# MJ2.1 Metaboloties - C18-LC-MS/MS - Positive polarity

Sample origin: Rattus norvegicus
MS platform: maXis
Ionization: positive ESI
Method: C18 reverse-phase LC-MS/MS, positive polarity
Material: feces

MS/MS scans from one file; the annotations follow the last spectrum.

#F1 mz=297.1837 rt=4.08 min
{"x": [95.0491, 111.0440, 113.0596, 125.0597, 131.0855, 133.1008, 143.0856, 147.1168, 155.0855, 159.1167, 167.0854, 169.1009, 173.1324, 179.0851, 181.1011, 185.1322, 187.1481, 195.1167, 197.1323, 199.1481, 207.1170, 208.1250, 209.1324, 210.1359, 211.1482, 237.1275, 251.1792, 252.1822, 269.1893, 279.1745, 297.1841], "height": [3, 7, 6, 4, 3, 2, 5, 6, 2, 3, 8, 4, 17, 2, 6, 3, 5, 3, 5, 3, 3, 2, 100, 7, 3, 8, 76, 7, 2, 3, 53], "ann": ["", "C6H7O2+", "C6H9O2+", "", "", "", "C11H11+", "C11H15+", "", "", "C13H11+", "", "C13H17+", "", "C14H13+", "", "C14H19+", "", "C15H17+", "", "", "", "C16H17+ (loss of C4H8O2)", "", "", "C17H17O+ (loss of C3H8O)", "C19H23+ (loss of CH2O2)", "", "", "", "C20H25O2+ precursor"]}
#F2 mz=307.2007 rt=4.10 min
{"x": [83.0856, 122.0963, 126.0913, 164.1069, 182.1175, 183.1207, 247.1803, 307.2014], "height": [5, 34, 8, 10, 100, 4, 19, 11], "ann": ["C6H11+", "C8H12N+", "C7H12NO+", "C10H14NO+", "C10H16NO2+", "", "C15H23N2O+ (loss of C2H4O2)", "C17H27N2O3+ precursor"]}
#F3 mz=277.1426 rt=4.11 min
{"x": [57.0340, 83.0492, 93.0698, 139.0753, 149.0963, 151.0752, 165.0910, 171.1168, 175.0753, 175.1116, 176.0833, 177.0908, 185.1325, 187.1113, 189.0909, 189.1269, 190.0986, 195.1167, 199.1114, 202.0985, 203.1064, 203.1429, 213.1274, 215.1066, 216.1142, 217.1223, 223.1116, 226.0986, 231.1379, 232.1417, 241.1221, 244.1098, 249.1120, 259.1324, 260.1357, 277.1429], "height": [4, 6, 11, 10, 4, 12, 32, 4, 6, 4, 4, 7, 8, 5, 28, 12, 4, 5, 5, 6, 18, 7, 14, 23, 7, 26, 5, 9, 100, 6, 39, 5, 4, 77, 4, 23], "ann": ["", "C5H7O+", "C7H9+", "C8H11O2+", "C10H13O+", "C9H11O2+", "C10H13O2+", "C13H15+", "C11H11O2+", "C12H15O+", "", "C11H13O2+", "C14H17+ (loss of C2H4O4)", "C13H15O+ (loss of C3H6O3)", "C12H13O2+ (loss of C4H8O2)", "C13H17O+ (loss of C3H4O3)", "", "C15H15+ (loss of CH6O4)", "C14H15O+ (loss of C2H6O3)", "", "C13H15O2+ (loss of C3H6O2)", "C14H19O+ (loss of C2H2O3)", "C15H17O+ (loss of CH2O2 + H2O)", "C14H15O2+ (loss of C2H6O2)", "", "C14H17O2+ (loss of C2H4O2)", "C16H15O+ (loss of 3 H2O)", "", "C15H19O2+ (loss of CH2O2)", "", "C16H17O2+ (loss of 2 H2O)", "", "", "C16H19O3+ (loss of H2O)", "", "C16H21O4+ precursor"]}
#F4 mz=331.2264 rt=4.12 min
{"x": [81.0699, 83.0857, 85.0647, 93.0699, 95.0855, 105.0698, 107.0856, 109.1011, 119.0854, 121.1011, 131.0855, 133.1009, 143.0858, 145.1008, 147.0799, 147.1166, 149.0598, 155.0856, 157.1016, 171.1165, 173.1322, 189.0910, 197.1322, 203.1060, 209.1324, 211.1481, 215.1064, 229.1223, 239.1796, 243.1390, 267.1744, 271.2060, 285.1837, 313.1832, 313.2159, 331.2262], "height": [25, 33, 25, 35, 29, 16, 33, 29, 26, 34, 13, 34, 36, 28, 14, 42, 30, 13, 34, 42, 13, 30, 13, 29, 30, 33, 27, 13, 46, 14, 39, 14, 100, 20, 43, 32], "ann": ["C6H9+", "C6H11+", "C5H9O+", "C7H9+", "C7H11+", "C8H9+", "C8H11+", "C8H13+", "C9H11+", "C9H13+", "C10H11+", "C10H13+", "C11H11+", "C11H13+", "C10H11O+", "C11H15+", "C9H9O2+", "C12H11+", "C12H13+", "C13H15+", "C13H17+", "C12H13O2+", "C15H17+", "C13H15O2+", "", "C16H19+", "C14H15O2+", "C15H17O2+", "C18H23+ (loss of C3H8O3)", "C16H19O2+ (loss of C5H12O)", "C19H23O+ (loss of C2H8O2)", "C19H27O+ (loss of C2H4O2)", "C19H25O2+ (loss of C2H6O)", "", "C21H29O2+ (loss of H2O)", "C21H31O3+ precursor"]}
#F5 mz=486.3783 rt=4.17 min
{"x": [81.0699, 93.0699, 95.0855, 105.0700, 107.0856, 109.1011, 119.0855, 121.1011, 133.1009, 135.1166, 145.1012, 147.1167, 157.1013, 159.1166, 161.1333, 171.1167, 173.1328, 185.1321, 187.1487, 197.1323, 199.1477, 211.1483, 213.1638, 225.1650, 251.1790, 253.1943, 361.2897, 379.2997, 380.3033, 397.3102, 398.3149, 414.3095, 415.3216, 433.3333, 445.2561, 469.2922], "height": [15, 10, 14, 8, 16, 28, 10, 13, 4, 10, 16, 9, 12, 12, 4, 4, 10, 10, 4, 12, 8, 8, 5, 8, 9, 5, 11, 74, 8, 100, 10, 4, 51, 14, 4, 8], "ann": ["C6H9+", "C7H9+", "C7H11+", "C8H9+", "C8H11+", "C8H13+", "C9H11+", "C9H13+", "", "C10H15+", "C11H13+", "C11H15+", "C12H13+", "C12H15+", "", "C13H15+", "C13H17+", "C14H17+", "C14H19+", "C15H17+", "C15H19+", "C16H19+", "C16H21+", "", "C19H23+", "C19H25+", "", "", "", "C27H41O2+ (loss of H11NO4)", "", "", "C27H43O3+ (loss of H9NO3)", "", "", ""]}
#F6 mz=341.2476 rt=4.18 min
{"x": [55.0547, 69.0702, 81.0698, 84.0810, 91.0541, 93.0698, 95.0856, 105.0698, 107.0856, 109.1011, 111.0805, 119.0853, 121.1013, 133.1011, 137.0596, 145.1015, 147.1164, 157.1003, 159.1172, 161.1323, 173.1319, 175.1489, 183.1156, 185.1326, 193.1210, 199.1477, 219.1365, 227.1471, 235.1671, 254.2024, 259.1697, 281.2267, 305.2230, 323.2362, 324.2513, 341.2480], "height": [5, 4, 13, 4, 6, 7, 16, 5, 20, 5, 4, 15, 15, 7, 4, 6, 5, 5, 18, 8, 4, 4, 4, 4, 4, 6, 4, 4, 4, 6, 6, 14, 6, 17, 6, 100], "ann": ["C4H7+", "C5H9+", "C6H9+", "", "C7H7+", "C7H9+", "C7H11+", "C8H9+", "C8H11+", "C8H13+", "C7H11O+", "C9H11+", "C9H13+", "C10H13+", "C8H9O2+", "C11H13+", "C11H15+", "C12H13+", "C12H15+", "C12H17+", "C13H17+", "C13H19+", "", "C14H17+", "", "C15H19+", "", "", "", "C19H26+•", "C17H23O2+ (loss of C6H10)", "C21H29+ (loss of C2H4O2)", "", "C23H31O+ (loss of H2O)", "", "C23H33O2+ precursor"]}
#F7 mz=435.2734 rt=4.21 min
{"x": [81.0700, 85.0648, 93.0699, 95.0855, 101.0597, 105.0699, 107.0854, 109.1011, 119.0852, 121.1013, 123.0803, 133.1012, 145.1013, 147.1169, 157.1013, 159.1166, 171.1162, 183.1169, 185.1322, 187.1113, 197.1327, 199.1480, 211.1478, 215.1429, 229.1586, 253.1950, 335.2369, 339.2316, 353.2472, 355.2629, 363.2315, 371.2564, 381.2418, 399.2527, 400.2536, 417.2622], "height": [10, 20, 13, 17, 13, 14, 24, 13, 15, 13, 9, 10, 13, 9, 12, 13, 15, 10, 16, 10, 16, 9, 12, 9, 10, 12, 14, 20, 39, 13, 33, 11, 67, 100, 15, 46], "ann": ["C6H9+", "", "C7H9+", "C7H11+", "", "C8H9+", "C8H11+", "C8H13+", "C9H11+", "C9H13+", "C8H11O+", "C10H13+", "C11H13+", "C11H15+", "C12H13+", "C12H15+", "C13H15+", "C14H15+", "C14H17+", "C13H15O+", "C15H17+", "C15H19+", "C16H19+", "C15H19O+", "C16H21O+", "", "C24H31O+", "C23H31O2+ (loss of C2H8O4)", "C24H33O2+ (loss of CH6O4)", "", "C25H31O2+ (loss of H8O4)", "C24H35O3+ (loss of CH2O2 + H2O)", "C25H33O3+ (loss of 3 H2O)", "C25H35O4+ (loss of 2 H2O)", "", "C25H37O5+ (loss of H2O)"]}
#F8 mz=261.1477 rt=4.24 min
{"x": [55.0547, 71.0494, 81.0700, 83.0492, 99.0440, 101.0596, 105.0700, 107.0852, 119.0854, 129.0545, 131.0855, 133.1011, 135.0804, 137.0596, 145.1012, 147.0803, 148.0882, 155.0854, 159.0805, 159.1166, 161.0959, 163.0753, 173.0961, 173.1324, 183.1168, 186.1039, 187.1115, 187.1479, 197.1324, 199.1116, 201.1272, 215.1431, 225.1272, 243.1376, 244.1409, 261.1482], "height": [6, 6, 5, 5, 38, 18, 5, 5, 12, 7, 6, 22, 10, 5, 4, 21, 7, 6, 17, 5, 13, 11, 11, 15, 15, 6, 10, 4, 14, 34, 22, 46, 16, 100, 8, 77], "ann": ["C4H7+", "C4H7O+", "C6H9+", "C5H7O+", "C5H7O2+", "C5H9O2+", "C8H9+", "C8H11+", "C9H11+", "C6H9O3+", "C10H11+", "C10H13+", "C9H11O+", "C8H9O2+", "C11H13+", "C10H11O+", "", "C12H11+", "C11H11O+", "C12H15+", "C11H13O+", "C10H11O2+ (loss of C6H10O)", "C12H13O+ (loss of C4H8O2)", "C13H17+ (loss of C3H4O3)", "C14H15+ (loss of C2H6O3)", "", "C13H15O+ (loss of C3H6O2)", "C14H19+ (loss of C2H2O3)", "C15H17+ (loss of CH2O2 + H2O)", "C14H15O+ (loss of C2H6O2)", "C14H17O+ (loss of C2H4O2)", "C15H19O+ (loss of CH2O2)", "C16H17O+ (loss of 2 H2O)", "C16H19O2+ (loss of H2O)", "", "C16H21O3+ precursor"]}
#F9 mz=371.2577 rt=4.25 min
{"x": [81.0700, 93.0699, 95.0855, 101.0596, 105.0698, 107.0854, 109.1012, 119.0853, 121.1010, 131.0855, 133.1011, 135.1167, 145.1011, 147.1169, 157.1011, 159.1168, 171.1166, 173.1325, 183.1169, 185.1322, 197.1324, 199.1480, 211.1481, 225.1636, 229.1588, 239.1791, 245.1534, 252.1864, 253.1944, 259.1687, 270.1969, 317.2270, 335.2364, 353.2474, 354.2510, 371.2583], "height": [12, 10, 14, 12, 12, 16, 8, 9, 8, 9, 10, 7, 20, 13, 22, 22, 12, 9, 9, 12, 14, 11, 16, 12, 7, 6, 10, 9, 10, 7, 6, 7, 24, 89, 9, 100], "ann": ["C6H9+", "C7H9+", "C7H11+", "C5H9O2+", "C8H9+", "C8H11+", "C8H13+", "C9H11+", "C9H13+", "C10H11+", "C10H13+", "C10H15+", "C11H13+", "C11H15+", "C12H13+", "C12H15+", "C13H15+", "C13H17+", "C14H15+", "C14H17+", "C15H17+", "C15H19+", "C16H19+", "C17H21+", "C16H21O+", "C18H23+", "C16H21O2+", "", "C19H25+", "C17H23O2+", "", "C24H29+ (loss of 3 H2O)", "C24H31O+ (loss of 2 H2O)", "C24H33O2+ (loss of H2O)", "", "C24H35O3+ precursor"]}
#F10 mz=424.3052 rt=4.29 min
{"x": [81.0701, 93.0699, 95.0854, 101.0596, 105.0699, 107.0854, 109.1012, 119.0859, 121.1013, 131.0855, 133.1012, 145.1010, 147.1167, 157.1011, 159.1167, 171.1167, 173.1318, 185.1322, 197.1319, 199.1476, 211.1478, 213.1637, 225.1636, 245.1537, 252.1857, 271.1688, 317.2260, 335.2357, 351.2322, 353.2472, 369.2434, 370.2452, 371.2580, 372.2626, 387.2522, 389.2684], "height": [6, 5, 8, 4, 5, 7, 5, 6, 5, 4, 5, 7, 4, 8, 10, 4, 4, 5, 5, 4, 6, 4, 4, 5, 3, 4, 4, 13, 4, 55, 5, 4, 100, 9, 3, 9], "ann": ["C6H9+", "C7H9+", "C7H11+", "", "C8H9+", "C8H11+", "", "C9H11+", "C9H13+", "C10H11+", "C10H13+", "C11H13+", "C11H15+", "C12H13+", "C12H15+", "C13H15+", "C13H17+", "C14H17+", "C15H17+", "C15H19+", "C16H19+", "", "", "", "", "", "", "C24H31O+ (loss of H11NO4)", "", "C24H33O2+ (loss of H9NO3)", "", "", "C24H35O3+ (loss of 2 H2O + NH3)", "", "", ""]}
#F11 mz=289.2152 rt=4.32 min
{"x": [69.0701, 81.0700, 93.0698, 95.0855, 105.0697, 107.0855, 109.1011, 111.1168, 119.0855, 121.1012, 133.1009, 145.1008, 147.1168, 149.1327, 157.1013, 159.1165, 161.0596, 161.1323, 162.0627, 164.0703, 171.1172, 173.0598, 173.1326, 175.1479, 187.0752, 189.1275, 201.1279, 207.1384, 213.1641, 219.1387, 229.1946, 243.1372, 253.1956, 256.1499, 271.2050, 289.2144], "height": [9, 21, 20, 37, 20, 20, 10, 7, 9, 15, 24, 10, 41, 10, 7, 16, 100, 8, 7, 10, 8, 16, 8, 27, 16, 42, 27, 30, 8, 7, 18, 7, 19, 9, 24, 79], "ann": ["C5H9+", "C6H9+", "C7H9+", "C7H11+", "C8H9+", "C8H11+", "C8H13+", "C8H15+", "C9H11+", "C9H13+", "C10H13+", "C11H13+", "C11H15+", "C11H17+", "C12H13+", "C12H15+", "C10H9O2+", "C12H17+", "", "", "C13H15+", "", "C13H17+", "C13H19+", "", "C13H17O+", "C14H17O+ (loss of C5H12O)", "C13H19O2+ (loss of C6H10)", "C16H21+ (loss of C3H8O2)", "C14H19O2+ (loss of C5H10)", "C17H25+ (loss of C2H4O2)", "", "C19H25+ (loss of 2 H2O)", "", "C19H27O+ (loss of H2O)", "C19H29O2+ precursor"]}
#F12 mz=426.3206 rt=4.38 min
{"x": [81.0700, 93.0698, 95.0855, 105.0698, 107.0853, 109.1011, 119.0854, 121.1012, 131.0856, 133.1010, 135.1166, 145.1010, 147.1168, 159.1168, 161.1324, 173.1325, 185.1322, 187.1477, 199.1478, 213.1641, 227.1791, 245.1534, 273.1848, 309.2567, 313.2166, 319.2416, 337.2520, 353.2478, 354.2513, 355.2630, 356.2671, 371.2578, 372.2614, 373.2735, 374.2765, 391.2861], "height": [11, 4, 6, 5, 5, 5, 4, 4, 4, 5, 10, 7, 7, 12, 9, 4, 4, 4, 5, 6, 9, 5, 4, 6, 4, 5, 14, 7, 6, 100, 11, 6, 4, 39, 5, 4], "ann": ["C6H9+", "C7H9+", "C7H11+", "C8H9+", "C8H11+", "C8H13+", "C9H11+", "C9H13+", "C10H11+", "C10H13+", "", "C11H13+", "C11H15+", "C12H15+", "C12H17+", "C13H17+", "C14H17+", "C14H19+", "C15H19+", "C16H21+", "C17H23+", "", "", "", "", "", "C24H33O+ (loss of H11NO4)", "", "", "C24H35O2+ (loss of H9NO3)", "", "", "", "C24H37O3+ (loss of 2 H2O + NH3)", "", ""]}
#F13 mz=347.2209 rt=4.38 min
{"x": [67.0545, 81.0699, 85.0648, 93.0699, 95.0855, 107.0854, 109.1014, 119.0854, 121.1010, 133.1012, 135.1165, 145.1013, 147.1168, 153.0909, 159.1168, 173.1172, 173.1306, 175.1105, 180.1018, 209.1326, 237.1637, 240.0549, 251.1789, 255.1736, 258.0645, 267.1740, 269.1897, 283.1688, 283.2043, 293.1897, 301.1791, 311.1994, 329.1744, 329.2108, 329.2469, 347.2218], "height": [11, 15, 83, 10, 15, 25, 24, 6, 12, 12, 12, 14, 7, 11, 16, 26, 7, 9, 61, 6, 24, 24, 11, 30, 17, 13, 54, 30, 23, 15, 78, 65, 9, 66, 8, 100], "ann": ["C5H7+", "C6H9+", "C5H9O+", "C7H9+", "C7H11+", "C8H11+", "C8H13+", "C9H11+", "C9H13+", "C10H13+", "C10H15+", "C11H13+", "C11H15+", "C9H13O2+", "C12H15+", "C9H17O3+", "", "", "", "", "C18H21+", "", "C19H23+ (loss of C2H8O4)", "C18H23O+ (loss of C3H8O3)", "", "C19H23O+ (loss of C2H8O3)", "C19H25O+ (loss of C2H6O3)", "C19H23O2+ (loss of C2H8O2)", "C20H27O+ (loss of CH2O2 + H2O)", "C21H25O+ (loss of 3 H2O)", "C19H25O3+ (loss of C2H6O)", "C21H27O2+ (loss of 2 H2O)", "", "C21H29O3+ (loss of H2O)", "", "C21H31O4+ precursor"]}
#F14 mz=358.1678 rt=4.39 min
{"x": [99.0440, 133.1011, 148.0881, 187.1118, 199.1117, 215.1431, 227.0736, 243.1377, 244.1410, 261.1482, 262.1516, 323.1309, 341.1418, 342.1449], "height": [8, 3, 3, 2, 5, 5, 20, 73, 5, 100, 7, 3, 32, 3], "ann": ["C5H7O2+", "", "", "", "C14H15O+", "C15H19O+", "C11H15O3S+", "C16H19O2+", "", "C16H21O3+ (loss of CH7NO2S)", "", "", "C17H25O5S+ (loss of NH3)", ""]}
#F15 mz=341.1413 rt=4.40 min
{"x": [99.0439, 133.1007, 137.0596, 147.0804, 148.0886, 159.1171, 161.0962, 197.1323, 199.1115, 201.1271, 215.1437, 225.1279, 227.0735, 243.1378, 244.1414, 259.1686, 261.1482, 262.1514, 341.1413], "height": [10, 5, 4, 2, 8, 4, 2, 2, 10, 4, 11, 5, 25, 100, 6, 2, 98, 6, 9], "ann": ["C5H7O2+", "C10H13+", "C8H9O2+", "", "", "", "", "", "C14H15O+", "", "C15H19O+", "C16H17O+", "C11H15O3S+", "C16H19O2+ (loss of CH6O3S)", "", "", "C16H21O3+ (loss of CH4O2S)", "", "C17H25O5S+ precursor"]}
#F16 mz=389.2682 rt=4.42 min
{"x": [81.0700, 93.0698, 95.0854, 99.0440, 105.0698, 107.0854, 119.0855, 121.1011, 123.0803, 131.0854, 133.1010, 135.1165, 137.0959, 145.1011, 147.1167, 157.1013, 159.1168, 163.1117, 171.1168, 173.1323, 177.1273, 185.1322, 199.1478, 207.1374, 211.1478, 227.1427, 245.1531, 247.1691, 317.2262, 325.2519, 335.2365, 353.2474, 354.2503, 371.2579, 372.2614, 389.2684], "height": [9, 11, 13, 8, 6, 11, 11, 9, 6, 7, 9, 8, 8, 13, 8, 12, 20, 7, 8, 8, 11, 8, 8, 7, 9, 9, 9, 9, 12, 7, 34, 100, 13, 98, 13, 54], "ann": ["C6H9+", "C7H9+", "C7H11+", "C5H7O2+", "C8H9+", "C8H11+", "C9H11+", "C9H13+", "C8H11O+", "C10H11+", "C10H13+", "C10H15+", "C9H13O+", "C11H13+", "C11H15+", "C12H13+", "C12H15+", "C11H15O+", "C13H15+", "C13H17+", "C12H17O+", "C14H17+", "C15H19+", "C13H19O2+", "C16H19+", "C16H19O+", "C16H21O2+", "C16H23O2+", "C24H29+ (loss of H8O4)", "C23H33O+ (loss of CH2O2 + H2O)", "C24H31O+ (loss of 3 H2O)", "C24H33O2+ (loss of 2 H2O)", "", "C24H35O3+ (loss of H2O)", "", "C24H37O4+ precursor"]}
#F17 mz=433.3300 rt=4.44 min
{"x": [67.0546, 69.0702, 81.0700, 85.0649, 93.0698, 95.0854, 105.0700, 107.0856, 109.1012, 119.0855, 121.1010, 123.1166, 127.1116, 131.0855, 133.1010, 135.1165, 143.0854, 145.1011, 147.1169, 149.1321, 157.1016, 159.1167, 171.1168, 173.1323, 183.1172, 185.1324, 187.1483, 197.1323, 199.1475, 211.1480, 225.1635, 379.2255, 379.3004, 397.3116, 415.3262, 433.3322], "height": [25, 26, 54, 25, 34, 52, 32, 45, 72, 32, 44, 21, 24, 27, 47, 29, 21, 49, 32, 23, 35, 45, 29, 29, 19, 21, 19, 23, 25, 21, 21, 23, 61, 100, 54, 30], "ann": ["", "C5H9+", "C6H9+", "C5H9O+", "C7H9+", "C7H11+", "C8H9+", "C8H11+", "C8H13+", "C9H11+", "C9H13+", "C9H15+", "", "C10H11+", "C10H13+", "C10H15+", "C11H11+", "C11H13+", "C11H15+", "C11H17+", "C12H13+", "C12H15+", "C13H15+", "C13H17+", "", "C14H17+", "C14H19+", "C15H17+", "C15H19+", "C16H19+", "", "", "C27H39O+ (loss of 3 H2O)", "C27H41O2+ (loss of 2 H2O)", "", "C27H45O4+ precursor"]}
#F18 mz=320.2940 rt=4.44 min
{"x": [58.0656, 91.0542, 92.0576, 212.2368, 228.2322, 229.2346, 320.2944], "height": [12, 42, 1, 1, 21, 2, 100], "ann": ["C3H8N+", "C7H7+", "", "", "C14H30NO+ (loss of C7H8)", "", "C21H38NO+ precursor"]}

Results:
F1 (297.1837): C20H25O2+; most likely C20H24O2 as [M+H]+. No structure assigned.
Chance of each structure for C20H24O2 [M+H]+: 44% CC(C)c1ccc2c(c1)CCC1C3=C(CCC21C)C(=O)OC3 | 56% other
F2 (307.2007): Tentative composition C17H27N2O3+.
F3 (277.1426): The ion is C16H21O4+.
F4 (331.2264): The ion is C21H31O3+.
F5 (486.3783): C27H52NO6+; most likely C27H48O6 as [M+NH4]+. No structure assigned. Class: Steroids and steroid derivatives.
F6 (341.2476): Level 4: C23H33O2+.
F7 (435.2734): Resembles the [M+H]+ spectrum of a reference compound (CC(CCC(=O)O)C1CCC2C3C(=O)C(O)C4CC(O)CCC4(C)C3CCC12C, m/z 407.2792); the precursor differs by +CO. So [M+H]+ of C25H38O6. The formula is firmer than the structure.
F8 (261.1477): The ion is C16H21O3+.
F9 (371.2577): The ion is C24H35O3+. Class: Steroids and steroid derivatives. May be an in-source fragment.
F10 (424.3052): C24H38O5, [M+NH4]+: 3-Dehydrocholic acid or an isomer (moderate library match). CC(CCC(=O)O)C1CCC2C3C(O)CC4CC(=O)CCC4(C)C3CC(O)C12C. (Lipids and lipid-like molecules / Steroids and steroid derivatives)
F11 (289.2152): The ion is C19H29O2+.
F12 (426.3206): C24H40O5, [M+NH4]+: cholic acid or an isomer (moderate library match). CC(CCC(=O)O)C1CCC2C3C(O)CC4CC(O)CCC4(C)C3CC(O)C12C. Compound class: Lipids and lipid-like molecules / Steroids and steroid derivatives.
F13 (347.2209): The ion is C21H31O4+.
F14 (358.1678): C17H28NO5S+; most likely C17H24O5S as [M+NH4]+. No structure assigned.
F15 (341.1413): The ion is C17H25O5S+. Another ion of the same compound would help confirm this.
F16 (389.2682): The ion is C24H37O4+. Class: Steroids and steroid derivatives.
F17 (433.3300): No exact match. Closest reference: cholestan-6-oxo-3,5-diol (LMST01010126), CC(C)CCCC(C)C1CCC2C3CC(=O)C4(O)CC(O)CCC4(C)C3CCC12C ([M+H]+ 419.3520), shifted by +13.9793 (+O -H2). Ion C27H45O4+, neutral C27H44O4. Most simply CH2 oxidized to a carbonyl, position undetermined. The scaffold is a hypothesis.
F18 (320.2940): C21H38NO+; most likely C21H38NO as [M]+. No structure assigned. Class: Benzene and substituted derivatives.
Chance of each structure for C21H38NO [M]+: 48% benzyl-(12-hydroxydodecyl)-dimethylazanium, C[N+](C)(CCCCCCCCCCCCO)Cc1ccccc1 | 12% benzyl-(2-hydroxydodecyl)-dimethylazanium, CCCCCCCCCCC(O)C[N+](C)(C)Cc1ccccc1 | 10% benzyl-(11-hydroxydodecyl)-dimethylazanium, CC(O)CCCCCCCCCC[N+](C)(C)Cc1ccccc1 | 30% other
